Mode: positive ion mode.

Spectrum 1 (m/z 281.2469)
**VS >50%** 57.0703 [C4H9+] 69.0701 [C5H9+] 71.0860 [C5H11+] 81.0701 [C6H9+]
**S 20-50%** 43.0546 55.0547 [C4H7+] 67.0547 [C5H7+] 83.0860 [C6H11+] 95.0855 [C7H11+] 97.1009 [C7H13+] 109.1007 [C8H13+]
**M 5-20%** 41.0401 79.0546 85.1010 [C6H13+] 93.0694 [C7H9+] 105.0701 [C8H9+] 107.0853 119.0847 [C9H11+] 123.1161 [C9H15+] 133.1004 [C10H13+] 135.1163 137.1312 147.1165 [C11H15+] 161.1313 245.2238 [C18H29+ (loss of 2 H2O)]
**W <5%** 91.0543 [C7H7+] 111.1168 123.0813
Annotation: 9,10-Dihydroxystearic acid, C18H36O4, [M+H-2H2O]+, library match (level 2). SMILES C(CCCC)CCCC(O)C(O)CCCCCCCC(=O)O In shorthand, FA 18:0;O2. Chain, branch and double-bond positions are not determined. Class: Lipids and lipid-like molecules / Fatty Acyls. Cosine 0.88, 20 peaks.

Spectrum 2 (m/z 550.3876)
**VS >50%** 104.1074 [C5H14NO+] 184.0729 [C5H15NO4P+] 550.3862 [precursor]
**M 5-20%** 86.0964 [C5H12N+] 532.3746 [C28H55NO6P+ (loss of H2O)]
Annotation: Lipid: LPC 20:1 (C28H56NO7P, [M+H]+).

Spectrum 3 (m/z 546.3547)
**VS >50%** 104.1070 [C5H14NO+] 487.2780 [C23H45NaO7P+ (loss of C3H9N)] 546.3535 [precursor]
**S 20-50%** 461.2632
**M 5-20%** 86.0968 [C5H12N+] 146.9807 [C2H5NaO4P+] 184.0725 341.3023 [C21H41O3+] 488.2815
Annotation: LPC 18:0, C26H54NO7P, [M+Na]+ (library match). Branching and the place of the chain on the backbone are not determined. Belongs to lysophosphatidylcholine. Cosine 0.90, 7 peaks.

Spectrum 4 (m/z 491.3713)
**VS >50%** 491.3680 [precursor]
**S 20-50%** 403.3549 [C27H47O2+ (loss of C3H4O3)] 437.3400 [C30H45O2+ (loss of 3 H2O)] 473.3600 [C30H49O4+ (loss of H2O)]
**M 5-20%** 69.0700 [C5H9+] 81.0699 [C6H9+] 95.0853 [C7H11+] 413.3392 [C28H45O2+ (loss of C2H6O3)] 427.3550 [C29H47O2+ (loss of CH2O2 + H2O)] 455.3496 [C30H47O3+ (loss of 2 H2O)]
**W <5%** 57.0705 [C4H9+] 83.0862 [C6H11+] 97.1009 [C7H13+] 109.1015 [C8H13+] 121.0994 [C9H13+] 135.1160 [C10H15+] 175.1472 [C13H19+] 187.1468 [C14H19+] 201.1632 [C15H21+] 269.2248 [C20H29+] 325.2125 325.2506 327.2284 343.2624 [C23H35O2+] 385.3443 [C27H45O+] 395.3296 [C28H43O+ (loss of C2H8O4)] 409.3444 [C29H45O+ (loss of CH6O4)] 431.3502 [C28H47O3+ (loss of C2H4O2)]
Annotation: Precursor ion composition C30H51O5+; no structure assigned.

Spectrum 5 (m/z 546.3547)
**VS >50%** 104.1069 [C5H14NO+] 487.2780 [C23H45NaO7P+ (loss of C3H9N)] 546.3525 [precursor]
**M 5-20%** 86.0964 [C5H12N+] 146.9812 [C2H5NaO4P+] 184.0725 488.2818
Annotation: C26H54NO7P, seen as [M+Na]+: LPC 18:0. (lysophosphatidylcholine). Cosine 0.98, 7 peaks.

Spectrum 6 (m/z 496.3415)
**VS >50%** 104.1068 [C5H14NO+] 184.0722 [C5H15NO4P+]
**S 20-50%** 496.3384 [precursor]
**M 5-20%** 478.3269 [C24H49NO6P+ (loss of H2O)]
**W <5%** 86.0963 [C5H12N+] 355.3175 [C22H43O3+]
Annotation: lysophosphatidylcholine; LPC 16:0; C24H50NO7P; [M+H]+. Branching and the place of the chain on the backbone are not determined.

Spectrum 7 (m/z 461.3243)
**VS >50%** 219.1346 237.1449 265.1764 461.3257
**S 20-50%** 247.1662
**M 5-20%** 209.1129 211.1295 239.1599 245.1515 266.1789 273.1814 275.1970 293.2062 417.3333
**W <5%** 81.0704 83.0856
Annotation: No annotation.

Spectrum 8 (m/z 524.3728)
**VS >50%** 104.1068 [C5H14NO+] 184.0724 [C5H15NO4P+] 524.3698 [precursor]
**M 5-20%** 86.0601 [C4H8NO+] 86.0963 [C5H12N+] 506.3585 [C26H53NO6P+ (loss of H2O)]
Annotation: [M+H]+ of LPC 18:0, C26H54NO7P (rule-based lipid annotation). The spectrum gives chain length, not branching or attachment site.

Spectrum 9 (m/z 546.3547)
**VS >50%** 104.1071 [C5H14NO+] 487.2788 [C23H45NaO7P+ (loss of C3H9N)] 546.3523 [precursor]
**M 5-20%** 86.0963 [C5H12N+] 146.9810 [C2H5NaO4P+] 488.2815
Annotation: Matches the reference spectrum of LPC 18:0: C26H54NO7P, ion [M+Na]+. Belongs to lysophosphatidylcholine.

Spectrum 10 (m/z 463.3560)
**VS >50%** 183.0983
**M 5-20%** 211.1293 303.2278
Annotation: No annotation.

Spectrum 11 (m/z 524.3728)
**VS >50%** 104.1071 [C5H14NO+] 184.0726 [C5H15NO4P+] 524.3705 [precursor]
**M 5-20%** 86.0964 [C5H12N+] 506.3584 [C26H53NO6P+ (loss of H2O)]
Annotation: lysophosphatidylcholine; LPC 18:0; C26H54NO7P; [M+H]+.

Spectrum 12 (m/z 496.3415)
**VS >50%** 104.1068 [C5H14NO+] 184.0721 [C5H15NO4P+] 496.3375 [precursor]
**M 5-20%** 86.0966 [C5H12N+] 478.3289 [C24H49NO6P+ (loss of H2O)]
**W <5%** 85.0285 [C4H5O2+]
Annotation: Fragments are those of a lysophosphatidylcholine. Mass fits LPC 16:0, C24H50NO7P, as [M+H]+.

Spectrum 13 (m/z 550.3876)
**VS >50%** 104.1070 [C5H14NO+] 184.0724 [C5H15NO4P+] 550.3854 [precursor]
**M 5-20%** 86.0962 [C5H12N+] 532.3748 [C28H55NO6P+ (loss of H2O)]
Annotation: [M+H]+ of LPC 20:1, C28H56NO7P (rule-based lipid annotation). Double-bond position and branching are not determined.

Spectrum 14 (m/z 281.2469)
**VS >50%** 43.0549 [C3H7+] 55.0546 [C4H7+] 57.0704 [C4H9+] 69.0700 [C5H9+] 71.0859 [C5H11+] 81.0703 [C6H9+] 83.0857 [C6H11+] 95.0855 [C7H11+] 97.1010 [C7H13+]
**S 20-50%** 67.0545 [C5H7+] 93.0698 [C7H9+] 109.1013 [C8H13+] 133.1007 [C10H13+]
**M 5-20%** 41.0394 [C3H5+] 71.0497 [C4H7O+] 79.0540 [C6H7+] 85.1015 [C6H13+] 91.0541 [C7H7+] 97.0649 [C6H9O+] 105.0692 [C8H9+] 107.0855 [C8H11+] 111.1167 [C8H15+] 119.0853 [C9H11+] 121.1008 [C9H13+] 123.1165 [C9H15+] 137.1313 [C10H17+] 147.1161 [C11H15+] 161.1321
Annotation: Composition C18H33O2+; not identified further. Likely class: Fatty Acyls. Estimated probability 1.00.

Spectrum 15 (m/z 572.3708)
**VS >50%** 104.1068 [C5H14NO+] 513.2944 [C25H47NaO7P+ (loss of C3H9N)] 572.3677 [precursor]
**M 5-20%** 86.0964 [C5H12N+] 514.2966
**W <5%** 146.9810 [C2H5NaO4P+]
Annotation: Likely formula C28H56NO7P ([M+Na]+, ion C28H56NNaO7P+). Likely class: Glycerophospholipids. Estimated probability 0.99.

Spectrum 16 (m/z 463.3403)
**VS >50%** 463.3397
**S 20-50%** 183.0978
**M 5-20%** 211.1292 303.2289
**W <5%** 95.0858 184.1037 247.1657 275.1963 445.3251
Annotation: No annotation.

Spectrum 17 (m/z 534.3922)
**VS >50%** 104.1072 [C5H14NO+] 534.3906 [precursor]
**M 5-20%** 184.0723 [C5H15NO4P+] 339.2488
**W <5%** 86.0966 [C5H12N+]
Annotation: Composition C28H57NO6P+; not identified further. Likely class: Glycerophospholipids. Estimated probability 0.99.

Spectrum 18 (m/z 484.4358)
**VS >50%** 85.0283 [C4H5O2+] 484.4352 [precursor]
**M 5-20%** 60.0807 [C3H10N+] 403.3549 [C27H47O2+ (loss of C2H11NO2)] 425.3613 [C26H49O4+ (loss of C3H9N)] 431.3516
**W <5%** 113.0959 [C7H13O+] 291.2663
Annotation: Level 3: CAR 22:0 | C29H57NO4 | [M+H]+.

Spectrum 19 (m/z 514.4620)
**VS >50%** 86.0966 [C5H12N+] 165.0905 [C10H13O2+]
**M 5-20%** 514.4607 [precursor]
Annotation: Composition C34H60NO2+; not identified further. Estimated probability 0.99.

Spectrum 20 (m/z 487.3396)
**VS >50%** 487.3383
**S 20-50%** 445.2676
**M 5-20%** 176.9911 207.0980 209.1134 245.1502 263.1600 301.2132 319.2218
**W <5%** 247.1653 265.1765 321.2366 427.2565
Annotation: No confident match or formula.

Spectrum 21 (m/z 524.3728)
**VS >50%** 104.1073 [C5H14NO+] 184.0730 [C5H15NO4P+] 524.3711 [precursor]
**M 5-20%** 86.0962 [C5H12N+] 506.3594 [C26H53NO6P+ (loss of H2O)]
Annotation: Level 3: LPC 18:0 | C26H54NO7P | [M+H]+.

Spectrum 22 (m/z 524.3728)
**VS >50%** 104.1068 [C5H14NO+] 184.0722 [C5H15NO4P+] 524.3701 [precursor]
**M 5-20%** 86.0601 [C4H8NO+] 86.0957 [C5H12N+] 506.3596 [C26H53NO6P+ (loss of H2O)]
Annotation: Lipid: LPC 18:0 (C26H54NO7P, [M+H]+).

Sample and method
Source: Homo sapiens
Mass spectrometer: 6545 Q-TOF LC/MS
Title: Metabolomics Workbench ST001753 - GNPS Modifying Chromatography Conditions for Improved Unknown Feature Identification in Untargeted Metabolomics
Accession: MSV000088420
